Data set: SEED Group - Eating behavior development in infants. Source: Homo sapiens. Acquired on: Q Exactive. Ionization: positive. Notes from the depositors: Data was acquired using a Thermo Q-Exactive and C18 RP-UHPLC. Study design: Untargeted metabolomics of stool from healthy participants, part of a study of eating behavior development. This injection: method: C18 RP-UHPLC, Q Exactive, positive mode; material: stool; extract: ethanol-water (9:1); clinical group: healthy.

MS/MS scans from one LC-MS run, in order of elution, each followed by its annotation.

{"id": "F1", "prec_mz": 328.2325, "precursor_charge": "1+", "rt_seconds": 162, "m_z": [89.060, 133.086, 239.149, 177.112, 228.102, 311.205, 55.055, 194.141, 87.044, 229.134], "intensity": [100, 71, 13, 9, 9, 9, 7, 6, 6, 5], "ann": ["C4H9O2+", "", "C10H23O6+", "C8H17O4+", "", "C14H31O7+", "C4H7+", "", "C4H7O2+", ""]}
Interpretation: Likely formula C14H30O7 ([M+NH4]+, ion C14H34NO7+). Likely class: Organooxygen compounds.
Chance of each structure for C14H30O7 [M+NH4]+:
CCOCCOCCOCCOCCOCCOCCO (0.48)
CCC(O)COCCOCCOCCOCCOCCO (0.03)
none of these (0.49)

{"id": "F2", "prec_mz": 416.2274, "precursor_charge": "1+", "rt_seconds": 162, "m_z": [89.060, 202.107, 216.123, 133.086, 416.228, 123.117, 145.049, 159.065, 81.070, 84.081], "intensity": [100, 85, 64, 50, 47, 43, 20, 17, 15, 10], "ann": ["C4H9O2+", "C9H16NO4+", "C10H18NO4+", "", "precursor", "C9H15+", "C6H9O4+", "C7H11O4+", "C6H9+", "C5H10N+"]}
Interpretation: Likely formula C20H33NO8 ([M+H]+, ion C20H34NO8+).

{"id": "F3", "prec_mz": 164.0705, "precursor_charge": "1+", "rt_seconds": 168, "m_z": [136.076, 164.071, 130.021, 121.015, 142.034, 137.079, 56.965, 140.070], "intensity": [100, 26, 24, 23, 11, 6, 5, 3], "ann": ["C8H10NO+", "precursor", "", "", "", "", "", ""]}
Interpretation: Composition C9H10NO2+; not identified further.

{"id": "F4", "prec_mz": 370.2440, "precursor_charge": "1+", "rt_seconds": 168, "m_z": [89.060, 133.086, 87.044, 115.075, 182.081, 177.112, 370.243, 164.071, 315.156, 73.029], "intensity": [100, 51, 18, 18, 14, 12, 11, 10, 7, 5], "ann": ["C4H9O2+", "", "C4H7O2+", "C6H11O2+", "C9H12NO3+", "C8H17O4+", "precursor", "C9H10NO2+", "", "C3H5O2+"]}
Interpretation: Likely formula C16H32O8 ([M+NH4]+, ion C16H36NO8+).

{"id": "F5", "prec_mz": 560.3273, "precursor_charge": "1+", "rt_seconds": 169, "m_z": [89.060, 133.086, 87.044, 99.044, 155.070, 111.044, 69.034, 177.112, 83.049, 125.060], "intensity": [100, 57, 37, 36, 21, 20, 14, 10, 9, 9], "ann": ["C4H9O2+", "", "C4H7O2+", "C5H7O2+", "C8H11O3+", "C6H7O2+", "C4H5O+", "C8H17O4+", "C5H7O+", "C7H9O2+"]}
Interpretation: Likely formula C24H46O13 ([M+NH4]+, ion C24H50NO13+).

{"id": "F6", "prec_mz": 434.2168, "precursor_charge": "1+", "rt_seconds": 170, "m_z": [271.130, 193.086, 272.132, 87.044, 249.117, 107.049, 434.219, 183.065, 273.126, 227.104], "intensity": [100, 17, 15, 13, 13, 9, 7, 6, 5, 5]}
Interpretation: No annotation.

{"id": "F7", "prec_mz": 372.2586, "precursor_charge": "1+", "rt_seconds": 170, "m_z": [89.060, 133.086, 177.112, 283.175, 87.044, 355.233, 90.063, 73.065, 255.112], "intensity": [100, 49, 16, 9, 6, 5, 5, 4, 4], "ann": ["C4H9O2+", "", "C8H17O4+", "C12H27O7+", "C4H7O2+", "C16H35O8+", "", "", ""]}
Interpretation: Likely formula C16H34O8 ([M+NH4]+, ion C16H38NO8+). Likely class: Organooxygen compounds.
Chance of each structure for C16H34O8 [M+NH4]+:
CCOCCOCCOCCOCCOCCOCCOCCO (0.30)
none of these (0.70)

{"id": "F8", "prec_mz": 548.3633, "precursor_charge": "1+", "rt_seconds": 171, "m_z": [89.060, 133.086, 103.039, 177.112, 87.044, 503.306, 131.070], "intensity": [100, 64, 25, 19, 12, 5, 4], "ann": ["C4H9O2+", "", "C4H7O3+", "C8H17O4+", "C4H7O2+", "C22H47O12+", ""]}
Interpretation: Likely formula C24H50O12 ([M+NH4]+, ion C24H54NO12+). Likely class: Organooxygen compounds.

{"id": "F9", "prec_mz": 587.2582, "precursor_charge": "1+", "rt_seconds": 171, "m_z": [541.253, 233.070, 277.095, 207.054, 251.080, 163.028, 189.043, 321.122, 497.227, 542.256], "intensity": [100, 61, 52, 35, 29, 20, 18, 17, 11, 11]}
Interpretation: Unknown.

{"id": "F10", "prec_mz": 251.1849, "precursor_charge": "1+", "rt_seconds": 174, "m_z": [59.050, 150.128, 251.184, 117.091, 101.060, 55.055, 57.034, 151.131, 83.049], "intensity": [100, 27, 17, 15, 11, 8, 6, 5, 4], "ann": ["C3H7O+", "", "precursor", "C6H13O2+", "C5H9O2+", "C4H7+", "C3H5O+", "", ""]}
Interpretation: Likely formula C12H26O5 ([M+H]+, ion C12H27O5+).
Chance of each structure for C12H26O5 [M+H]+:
Tetrapropylene glycol, CC(O)COC(C)COC(C)COC(C)CO (0.35)
CC(O)COC(C)COCC(C)OCC(C)O (0.04)
none of these (0.61)

{"id": "F11", "prec_mz": 604.3538, "precursor_charge": "1+", "rt_seconds": 176, "m_z": [89.060, 133.086, 87.044, 99.044, 155.070, 111.044, 293.143, 69.034, 177.112, 173.081], "intensity": [100, 53, 32, 28, 17, 15, 12, 12, 11, 8], "ann": ["C4H9O2+", "", "C4H7O2+", "C5H7O2+", "C8H11O3+", "C6H7O2+", "", "C4H5O+", "C8H17O4+", "C8H13O4+"]}
Interpretation: Likely formula C26H50O14 ([M+NH4]+, ion C26H54NO14+).

{"id": "F12", "prec_mz": 414.2688, "precursor_charge": "1+", "rt_seconds": 178, "m_z": [89.060, 133.086, 87.044, 414.270, 177.112, 115.075, 131.070, 73.029], "intensity": [100, 50, 33, 13, 11, 11, 3, 3], "ann": ["C4H9O2+", "", "C4H7O2+", "precursor", "C8H17O4+", "C6H11O2+", "", ""]}
Interpretation: Likely formula C18H36O9 ([M+NH4]+, ion C18H40NO9+).
Chance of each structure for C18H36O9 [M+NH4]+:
C=COCCOCCOCCOCCOCCOCCOCCOCCO (0.46)
CCCC(=O)OCCOCCOCCOCCOCCOCCOCCO (0.05)
1,4,7,10,13,16,19,22,25-nonaoxacycloheptacosane, C1COCCOCCOCCOCCOCCOCCOCCOCCO1 (0.03)
none of these (0.46)

{"id": "F13", "prec_mz": 648.3793, "precursor_charge": "1+", "rt_seconds": 181, "m_z": [89.060, 133.086, 87.044, 99.044, 155.070, 111.044, 177.112, 69.034, 83.049, 125.060], "intensity": [100, 57, 34, 27, 16, 16, 13, 12, 8, 8], "ann": ["C4H9O2+", "", "C4H7O2+", "C5H7O2+", "C8H11O3+", "C6H7O2+", "C8H17O4+", "C4H5O+", "C5H7O+", "C7H9O2+"]}
Interpretation: Likely formula C28H54O15 ([M+NH4]+, ion C28H58NO15+).
Chance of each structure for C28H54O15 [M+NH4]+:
OCCOCCOCCOCCOCCOCCOC1COC2C(OCCOCCOCCOCCOCCO)COC12 (in silico) (0.14)
none of these (0.86)

{"id": "F14", "prec_mz": 386.2383, "precursor_charge": "1+", "rt_seconds": 182, "m_z": [131.070, 103.039, 89.060, 133.086, 107.086, 175.097, 369.212, 386.234, 86.096, 112.112], "intensity": [100, 63, 52, 37, 14, 13, 12, 12, 10, 9], "ann": ["C6H11O3+", "C4H7O3+", "C4H9O2+", "", "C8H11+", "C8H15O4+", "C16H33O9+", "precursor", "", ""]}
Interpretation: Likely formula C16H32O9 ([M+NH4]+, ion C16H36NO9+). Likely class: Carboxylic acids and derivatives.
Chance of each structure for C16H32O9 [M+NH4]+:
CCOC(=O)COCCOCCOCCOCCOCCOCCO (0.49)
OCCOCCOC=COCCOCCOCCOCCOCCO (in silico) (0.03)
none of these (0.48)

{"id": "F15", "prec_mz": 636.4161, "precursor_charge": "1+", "rt_seconds": 183, "m_z": [89.060, 133.086, 177.112, 87.044, 131.070, 103.039], "intensity": [100, 60, 17, 14, 5, 4], "ann": ["C4H9O2+", "", "C8H17O4+", "C4H7O2+", "C6H11O3+", ""]}
Interpretation: Likely formula C28H58O14 ([M+NH4]+, ion C28H62NO14+). Likely class: Organooxygen compounds.
Chance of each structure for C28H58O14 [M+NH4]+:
CCOCCOCCOCCOCCOCCOCCOCCOCCOCCOCCOCCOCCOCCO (0.19)
OCCOCCOCCOCCOCCOCCOCCCCOCCOCCOCCOCCOCCOCCO (in silico) (0.13)
none of these (0.68)

{"id": "F16", "prec_mz": 474.2908, "precursor_charge": "1+", "rt_seconds": 185, "m_z": [87.044, 89.060, 133.086], "intensity": [100, 19, 12], "ann": ["C4H7O2+", "C4H9O2+", ""]}
Interpretation: Likely formula C20H40O11 ([M+NH4]+, ion C20H44NO11+). Likely class: Organooxygen compounds.
Chance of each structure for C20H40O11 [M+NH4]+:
CC(=O)OCCOCCOCCOCCOCCOCCOCCOCCOCCO (in silico) (0.23)
none of these (0.77)

{"id": "F17", "prec_mz": 504.3008, "precursor_charge": "1+", "rt_seconds": 186, "m_z": [89.060, 133.086, 87.044, 117.055, 177.112, 164.071, 59.050, 182.081, 437.236, 393.210], "intensity": [100, 53, 24, 18, 11, 9, 8, 8, 7, 7], "ann": ["C4H9O2+", "", "C4H7O2+", "C5H9O3+", "C8H17O4+", "C9H10NO2+", "C3H7O+", "C9H12NO3+", "C20H37O10+", "C18H33O9+"]}
Interpretation: Likely formula C21H42O12 ([M+NH4]+, ion C21H46NO12+).
Chance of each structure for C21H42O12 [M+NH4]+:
O=C(O)CCOCCOCCOCCOCCOCCOCCOCCOCCOCCO (0.30)
COC(=O)COCCOCCOCCOCCOCCOCCOCCOCCOCCO (0.22)
none of these (0.48)

{"id": "F18", "prec_mz": 692.4063, "precursor_charge": "1+", "rt_seconds": 186, "m_z": [89.060, 133.086, 87.044, 99.044, 369.140, 155.070, 182.081, 111.044, 164.071, 347.158], "intensity": [100, 55, 33, 26, 19, 18, 16, 15, 13, 13], "ann": ["C4H9O2+", "", "C4H7O2+", "C5H7O2+", "C14H25O11+", "C8H11O3+", "C9H12NO3+", "C6H7O2+", "C9H10NO2+", "C15H25NO8+•"]}
Interpretation: Likely formula C30H58O16 ([M+NH4]+, ion C30H62NO16+).

{"id": "F19", "prec_mz": 307.1643, "precursor_charge": "1+", "rt_seconds": 187, "m_z": [164.071, 136.076, 182.081, 261.102, 138.091, 289.154, 165.074, 124.076], "intensity": [100, 29, 24, 12, 6, 5, 5, 3], "ann": ["C9H10NO2+", "C8H10NO+", "C9H12NO3+", "", "C8H12NO+", "C16H21N2O3+", "", ""]}
Interpretation: Composition C16H23N2O4+; not identified further.

{"id": "F20", "prec_mz": 321.1807, "precursor_charge": "1+", "rt_seconds": 189, "m_z": [196.097, 321.181, 126.091, 178.086, 83.086, 55.055, 197.100, 150.091], "intensity": [100, 68, 35, 24, 19, 7, 5, 4], "ann": ["C10H14NO3+", "precursor", "C7H12NO+", "C10H12NO2+", "C6H11+", "C4H7+", "", ""]}
Interpretation: Tentative composition C17H25N2O4+.
